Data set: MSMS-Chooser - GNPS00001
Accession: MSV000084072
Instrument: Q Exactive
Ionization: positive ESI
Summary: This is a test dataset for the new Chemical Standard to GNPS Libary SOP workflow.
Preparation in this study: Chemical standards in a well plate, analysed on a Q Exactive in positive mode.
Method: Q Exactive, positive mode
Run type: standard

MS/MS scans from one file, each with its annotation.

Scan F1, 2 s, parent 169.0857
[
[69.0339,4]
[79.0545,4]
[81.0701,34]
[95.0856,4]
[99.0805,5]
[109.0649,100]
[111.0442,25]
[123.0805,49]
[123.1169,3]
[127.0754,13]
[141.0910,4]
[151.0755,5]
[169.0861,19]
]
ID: The ion is C9H13O3+. Estimated probability 1.00.
Fragment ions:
  m/z 81.0701 C6H9+ (C3H4O3 lost)
  m/z 95.0856 C7H11+ (C2H2O3 lost)
  m/z 99.0805 C6H11O+ (C3H2O2 lost)
  m/z 109.0649 C7H9O+ (C2H4O2 lost)
  m/z 111.0442 C6H7O2+ (C3H6O lost)
  m/z 123.0805 C8H11O+ (CH2O2 lost)
  m/z 127.0754 C7H11O2+ (C2H2O lost)
  m/z 151.0755 C9H11O2+ (H2O lost)
  m/z 169.0861 C9H13O3+ (precursor)

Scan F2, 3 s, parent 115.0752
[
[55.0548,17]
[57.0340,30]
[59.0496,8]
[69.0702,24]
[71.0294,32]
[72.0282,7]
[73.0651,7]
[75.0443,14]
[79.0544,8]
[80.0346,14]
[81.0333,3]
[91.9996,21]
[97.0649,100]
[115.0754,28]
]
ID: C6H11O2+; most likely C6H10O2 as [M+H]+. No structure assigned. Estimated probability 0.94.
Fragment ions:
  m/z 55.0548 C4H7+ (C2H4O2 lost)
  m/z 57.0340 C3H5O+ (C3H6O lost)
  m/z 59.0496 C3H7O+ (C3H4O lost)
  m/z 69.0702 C5H9+ (CH2O2 lost)
  m/z 73.0651 C4H9O+ (C2H2O lost)
  m/z 75.0443 C3H7O2+ (C3H4 lost)
  m/z 79.0544 C6H7+ (2 H2O lost)
  m/z 97.0649 C6H9O+ (H2O lost)
  m/z 115.0754 C6H11O2+ (precursor)

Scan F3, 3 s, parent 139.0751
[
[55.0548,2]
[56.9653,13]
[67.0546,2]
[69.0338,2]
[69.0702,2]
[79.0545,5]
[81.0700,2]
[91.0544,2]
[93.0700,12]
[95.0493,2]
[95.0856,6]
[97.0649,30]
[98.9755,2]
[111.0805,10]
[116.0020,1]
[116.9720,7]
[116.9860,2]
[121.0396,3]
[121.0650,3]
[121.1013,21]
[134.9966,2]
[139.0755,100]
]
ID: The ion is C8H11O2+. Estimated probability 1.00.
Fragment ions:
  m/z 55.0548 C4H7+ (C4H4O2 lost)
  m/z 67.0546 C5H7+ (C3H4O2 lost)
  m/z 69.0338 C4H5O+ (C4H6O lost)
  m/z 69.0702 C5H9+ (C3H2O2 lost)
  m/z 79.0545 C6H7+ (C2H4O2 lost)
  m/z 81.0700 C6H9+ (C2H2O2 lost)
  m/z 91.0544 C7H7+ (CH4O2 lost)
  m/z 93.0700 C7H9+ (CH2O2 lost)
  m/z 95.0493 C6H7O+ (C2H4O lost)
  m/z 95.0856 C7H11+ (CO2 lost)
  m/z 97.0649 C6H9O+ (C2H2O lost)
  m/z 111.0805 C7H11O+ (CO lost)
  m/z 121.0650 C8H9O+ (H2O lost)
  m/z 139.0755 C8H11O2+ (precursor)
Structure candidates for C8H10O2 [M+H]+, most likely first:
  2-Acetyl-3,5-dimethylfuran, CC(=O)c1oc(C)cc1C: 9%
  3-Acetyl-2,5-dimethylfuran, CC(=O)c1cc(C)oc1C: 7%
  1-(4,5-dimethylfuran-2-yl)ethanone, CC(=O)c1cc(C)c(C)o1: 4%
  [(E)-hex-2-en-4-ynyl] acetate, CC#CC=CCOC(C)=O: 3%
  not listed: 77%

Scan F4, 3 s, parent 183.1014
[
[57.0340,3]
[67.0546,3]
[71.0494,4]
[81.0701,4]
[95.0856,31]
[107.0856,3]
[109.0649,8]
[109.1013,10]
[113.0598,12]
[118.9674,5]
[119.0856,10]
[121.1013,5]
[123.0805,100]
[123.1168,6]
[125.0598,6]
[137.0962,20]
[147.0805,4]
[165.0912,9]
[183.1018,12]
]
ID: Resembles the [M+H]+ spectrum of Cantharidin (CC12C(=O)OC(=O)C1(C)C1CCC2O1, m/z 197.0808); the precursor differs by +H2 -O. Formula C10H14O3, [M+H]+. The link is tentative.
Fragment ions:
  m/z 67.0546 C5H7+ (C5H8O3 lost)
  m/z 71.0494 C4H7O+ (C6H8O2 lost)
  m/z 81.0701 C6H9+ (C4H6O3 lost)
  m/z 95.0856 C7H11+ (C3H4O3 lost)
  m/z 107.0856 C8H11+ (C2H4O3 lost)
  m/z 109.0649 C7H9O+ (C3H6O2 lost)
  m/z 109.1013 C8H13+ (C2H2O3 lost)
  m/z 119.0856 C9H11+ (CH2O2 + H2O lost)
  m/z 123.0805 C8H11O+ (C2H4O2 lost)
  m/z 125.0598 C7H9O2+ (C3H6O lost)
  m/z 137.0962 C9H13O+ (CH2O2 lost)
  m/z 165.0912 C10H13O2+ (H2O lost)
  m/z 183.1018 C10H15O3+ (precursor)

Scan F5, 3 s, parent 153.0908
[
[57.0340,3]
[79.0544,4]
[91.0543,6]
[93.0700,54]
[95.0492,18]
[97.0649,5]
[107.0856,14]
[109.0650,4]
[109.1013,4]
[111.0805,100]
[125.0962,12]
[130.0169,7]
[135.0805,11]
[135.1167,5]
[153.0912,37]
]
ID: The ion is C9H13O2+. Estimated probability 1.00.
Fragment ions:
  m/z 91.0543 C7H7+ (C2H6O2 lost)
  m/z 93.0700 C7H9+ (C2H4O2 lost)
  m/z 95.0492 C6H7O+ (C3H6O lost)
  m/z 97.0649 C6H9O+ (C3H4O lost)
  m/z 107.0856 C8H11+ (CH2O2 lost)
  m/z 111.0805 C7H11O+ (C2H2O lost)
  m/z 125.0962 C8H13O+ (CO lost)
  m/z 135.0805 C9H11O+ (H2O lost)
  m/z 153.0912 C9H13O2+ (precursor)

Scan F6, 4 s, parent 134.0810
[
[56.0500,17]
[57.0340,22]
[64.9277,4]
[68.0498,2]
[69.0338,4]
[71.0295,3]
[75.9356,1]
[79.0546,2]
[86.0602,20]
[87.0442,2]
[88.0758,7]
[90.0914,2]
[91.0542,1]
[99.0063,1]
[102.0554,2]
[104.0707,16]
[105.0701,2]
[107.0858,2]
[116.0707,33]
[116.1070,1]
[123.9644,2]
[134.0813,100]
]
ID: C5H12NO3+; most likely C5H11NO3 as [M+H]+. No structure assigned. Estimated probability 0.77.
Fragment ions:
  m/z 56.0500 C3H6N+ (C2H6O3 lost)
  m/z 57.0340 C3H5O+ (C2H7NO2 lost)
  m/z 68.0498 C4H6N+ (CH6O3 lost)
  m/z 69.0338 C4H5O+ (CH7NO2 lost)
  m/z 86.0602 C4H8NO+ (CH4O2 lost)
  m/z 87.0442 C4H7O2+ (CH5NO lost)
  m/z 88.0758 C4H10NO+ (CH2O2 lost)
  m/z 90.0914 C4H12NO+ (CO2 lost)
  m/z 102.0554 C4H8NO2+ (CH4O lost)
  m/z 104.0707 C4H10NO2+ (CH2O lost)
  m/z 116.0707 C5H10NO2+ (H2O lost)
  m/z 134.0813 C5H12NO3+ (precursor)
Structure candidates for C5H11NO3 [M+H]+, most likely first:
  [4-(hydroxymethyl)-1,3-oxazolidin-4-yl]methanol, OCC1(CO)COCN1: 23%
  6-amino-1,3-dioxepan-5-ol, NC1COCOCC1O: 6%
  not listed: 71%

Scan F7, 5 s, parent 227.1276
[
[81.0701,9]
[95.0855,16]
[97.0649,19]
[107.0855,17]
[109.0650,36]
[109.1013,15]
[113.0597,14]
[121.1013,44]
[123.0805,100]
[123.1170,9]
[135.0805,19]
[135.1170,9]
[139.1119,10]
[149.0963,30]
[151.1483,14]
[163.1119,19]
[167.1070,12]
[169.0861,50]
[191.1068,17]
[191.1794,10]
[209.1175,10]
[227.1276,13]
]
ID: The ion is C12H19O4+. Estimated probability 0.99.
Fragment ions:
  m/z 81.0701 C6H9+ (C6H10O4 lost)
  m/z 95.0855 C7H11+ (C5H8O4 lost)
  m/z 97.0649 C6H9O+ (C6H10O3 lost)
  m/z 107.0855 C8H11+ (C4H8O4 lost)
  m/z 109.0650 C7H9O+ (C5H10O3 lost)
  m/z 109.1013 C8H13+ (C4H6O4 lost)
  m/z 113.0597 C6H9O2+ (C6H10O2 lost)
  m/z 121.1013 C9H13+ (C3H6O4 lost)
  m/z 123.0805 C8H11O+ (C4H8O3 lost)
  m/z 123.1170 C9H15+ (C3H4O4 lost)
  m/z 135.0805 C9H11O+ (C3H8O3 lost)
  m/z 135.1170 C10H15+ (C2H4O4 lost)
  m/z 139.1119 C9H15O+ (C3H4O3 lost)
  m/z 149.0963 C10H13O+ (C2H6O3 lost)
  m/z 163.1119 C11H15O+ (CH2O2 + H2O lost)
  m/z 167.1070 C10H15O2+ (C2H4O2 lost)
  m/z 169.0861 C9H13O3+ (C3H6O lost)
  m/z 191.1068 C12H15O2+ (2 H2O lost)
  m/z 209.1175 C12H17O3+ (H2O lost)
  m/z 227.1276 C12H19O4+ (precursor)

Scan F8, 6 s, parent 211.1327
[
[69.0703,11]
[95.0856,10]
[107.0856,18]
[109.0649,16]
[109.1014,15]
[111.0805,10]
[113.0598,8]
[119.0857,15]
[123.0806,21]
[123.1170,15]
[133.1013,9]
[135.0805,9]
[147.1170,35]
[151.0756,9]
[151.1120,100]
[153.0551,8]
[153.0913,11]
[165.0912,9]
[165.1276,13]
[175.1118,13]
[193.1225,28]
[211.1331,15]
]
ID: C12H19O3+; most likely C12H18O3 as [M+H]+. No structure assigned. Estimated probability 0.85.
Fragment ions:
  m/z 69.0703 C5H9+ (C7H10O3 lost)
  m/z 95.0856 C7H11+ (C5H8O3 lost)
  m/z 107.0856 C8H11+ (C4H8O3 lost)
  m/z 109.0649 C7H9O+ (C5H10O2 lost)
  m/z 109.1014 C8H13+ (C4H6O3 lost)
  m/z 111.0805 C7H11O+ (C5H8O2 lost)
  m/z 113.0598 C6H9O2+ (C6H10O lost)
  m/z 119.0857 C9H11+ (C3H8O3 lost)
  m/z 123.0806 C8H11O+ (C4H8O2 lost)
  m/z 123.1170 C9H15+ (C3H4O3 lost)
  m/z 133.1013 C10H13+ (C2H6O3 lost)
  m/z 135.0805 C9H11O+ (C3H8O2 lost)
  m/z 147.1170 C11H15+ (CH2O2 + H2O lost)
  m/z 151.0756 C9H11O2+ (C3H8O lost)
  m/z 151.1120 C10H15O+ (C2H4O2 lost)
  m/z 153.0551 C8H9O3+ (C4H10 lost)
  m/z 153.0913 C9H13O2+ (C3H6O lost)
  m/z 165.0912 C10H13O2+ (C2H6O lost)
  m/z 165.1276 C11H17O+ (CH2O2 lost)
  m/z 175.1118 C12H15O+ (2 H2O lost)
  m/z 193.1225 C12H17O2+ (H2O lost)
  m/z 211.1331 C12H19O3+ (precursor)

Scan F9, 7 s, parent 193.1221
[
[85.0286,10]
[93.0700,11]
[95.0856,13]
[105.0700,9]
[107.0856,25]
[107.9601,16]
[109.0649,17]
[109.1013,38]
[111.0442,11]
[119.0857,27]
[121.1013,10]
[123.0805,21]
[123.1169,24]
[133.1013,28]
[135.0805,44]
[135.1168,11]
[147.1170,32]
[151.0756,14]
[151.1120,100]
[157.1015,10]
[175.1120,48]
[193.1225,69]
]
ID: The ion is C12H17O2+. Estimated probability 1.00. Possibly an in-source product of F8.
Fragment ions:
  m/z 85.0286 C4H5O2+ (C8H12 lost)
  m/z 93.0700 C7H9+ (C5H8O2 lost)
  m/z 95.0856 C7H11+ (C5H6O2 lost)
  m/z 105.0700 C8H9+ (C4H8O2 lost)
  m/z 107.0856 C8H11+ (C4H6O2 lost)
  m/z 109.0649 C7H9O+ (C5H8O lost)
  m/z 109.1013 C8H13+ (C4H4O2 lost)
  m/z 111.0442 C6H7O2+ (C6H10 lost)
  m/z 119.0857 C9H11+ (C3H6O2 lost)
  m/z 121.1013 C9H13+ (C3H4O2 lost)
  m/z 123.0805 C8H11O+ (C4H6O lost)
  m/z 123.1169 C9H15+ (C3H2O2 lost)
  m/z 133.1013 C10H13+ (C2H4O2 lost)
  m/z 135.0805 C9H11O+ (C3H6O lost)
  m/z 135.1168 C10H15+ (C2H2O2 lost)
  m/z 147.1170 C11H15+ (CH2O2 lost)
  m/z 151.0756 C9H11O2+ (C3H6 lost)
  m/z 151.1120 C10H15O+ (C2H2O lost)
  m/z 157.1015 C12H13+ (2 H2O lost)
  m/z 175.1120 C12H15O+ (H2O lost)
  m/z 193.1225 C12H17O2+ (precursor)

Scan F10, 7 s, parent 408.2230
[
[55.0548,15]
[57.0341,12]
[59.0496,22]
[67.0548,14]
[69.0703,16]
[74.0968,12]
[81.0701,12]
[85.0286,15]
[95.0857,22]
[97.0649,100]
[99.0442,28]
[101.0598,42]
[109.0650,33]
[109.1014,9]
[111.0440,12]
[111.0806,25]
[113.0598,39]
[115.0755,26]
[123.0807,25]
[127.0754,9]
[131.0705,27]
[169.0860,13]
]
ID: C18H34NO9+; most likely C18H30O9 as [M+NH4]+. No structure assigned. Estimated probability 0.96.
Fragment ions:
  m/z 55.0548 C4H7+
  m/z 57.0341 C3H5O+
  m/z 59.0496 C3H7O+
  m/z 67.0548 C5H7+
  m/z 69.0703 C5H9+
  m/z 81.0701 C6H9+
  m/z 85.0286 C4H5O2+
  m/z 95.0857 C7H11+
  m/z 97.0649 C6H9O+
  m/z 99.0442 C5H7O2+
  m/z 101.0598 C5H9O2+
  m/z 109.0650 C7H9O+
  m/z 109.1014 C8H13+
  m/z 111.0440 C6H7O2+
  m/z 111.0806 C7H11O+
  m/z 113.0598 C6H9O2+
  m/z 115.0755 C6H11O2+
  m/z 123.0807 C8H11O+
  m/z 127.0754 C7H11O2+
  m/z 131.0705 C6H11O3+
  m/z 169.0860 C9H13O3+

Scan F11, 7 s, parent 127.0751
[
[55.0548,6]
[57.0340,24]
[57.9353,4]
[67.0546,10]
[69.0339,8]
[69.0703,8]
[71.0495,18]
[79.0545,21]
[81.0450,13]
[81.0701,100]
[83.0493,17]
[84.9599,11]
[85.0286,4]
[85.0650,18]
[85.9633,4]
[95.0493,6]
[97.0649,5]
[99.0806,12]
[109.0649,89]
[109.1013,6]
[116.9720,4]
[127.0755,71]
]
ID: The ion is C7H11O2+. Estimated probability 1.00.
Fragment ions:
  m/z 55.0548 C4H7+ (C3H4O2 lost)
  m/z 57.0340 C3H5O+ (C4H6O lost)
  m/z 67.0546 C5H7+ (C2H4O2 lost)
  m/z 69.0339 C4H5O+ (C3H6O lost)
  m/z 69.0703 C5H9+ (C2H2O2 lost)
  m/z 71.0495 C4H7O+ (C3H4O lost)
  m/z 79.0545 C6H7+ (CH4O2 lost)
  m/z 81.0701 C6H9+ (CH2O2 lost)
  m/z 83.0493 C5H7O+ (C2H4O lost)
  m/z 85.0286 C4H5O2+ (C3H6 lost)
  m/z 85.0650 C5H9O+ (C2H2O lost)
  m/z 95.0493 C6H7O+ (CH4O lost)
  m/z 97.0649 C6H9O+ (CH2O lost)
  m/z 99.0806 C6H11O+ (CO lost)
  m/z 109.0649 C7H9O+ (H2O lost)
  m/z 127.0755 C7H11O2+ (precursor)

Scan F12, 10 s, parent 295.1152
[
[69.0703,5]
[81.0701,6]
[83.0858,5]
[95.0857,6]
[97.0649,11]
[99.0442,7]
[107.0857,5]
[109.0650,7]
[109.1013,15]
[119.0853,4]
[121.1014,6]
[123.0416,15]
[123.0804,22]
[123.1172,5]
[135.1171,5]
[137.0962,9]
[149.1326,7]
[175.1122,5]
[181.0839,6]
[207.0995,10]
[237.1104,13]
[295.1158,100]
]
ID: The ion is C13H20NaO6+. Another ion of the same compound would help confirm this. Estimated probability 0.97.
Fragment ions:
  m/z 69.0703 C5H9+
  m/z 81.0701 C6H9+
  m/z 83.0858 C6H11+
  m/z 95.0857 C7H11+
  m/z 97.0649 C6H9O+ (C7H11NaO5 lost)
  m/z 99.0442 C5H7O2+ (C8H13NaO4 lost)
  m/z 107.0857 C8H11+ (C5H9NaO6 lost)
  m/z 109.0650 C7H9O+ (C6H11NaO5 lost)
  m/z 109.1013 C8H13+ (C5H7NaO6 lost)
  m/z 119.0853 C9H11+ (C4H9NaO6 lost)
  m/z 121.1014 C9H13+ (C4H7NaO6 lost)
  m/z 123.0416 C5H8NaO2+ (C8H12O4 lost)
  m/z 123.0804 C8H11O+ (C5H9NaO5 lost)
  m/z 123.1172 C9H15+ (C4H5NaO6 lost)
  m/z 135.1171 C10H15+ (C3H5NaO6 lost)
  m/z 137.0962 C9H13O+ (C4H7NaO5 lost)
  m/z 149.1326 C11H17+ (C2H3NaO6 lost)
  m/z 175.1122 C12H15O+ (CH5NaO5 lost)
  m/z 181.0839 C8H14NaO3+ (C5H6O3 lost)
  m/z 207.0995 C10H16NaO3+ (C3H4O3 lost)
  m/z 237.1104 C11H18NaO4+ (C2H2O2 lost)
  m/z 295.1158 C13H20NaO6+ (precursor)
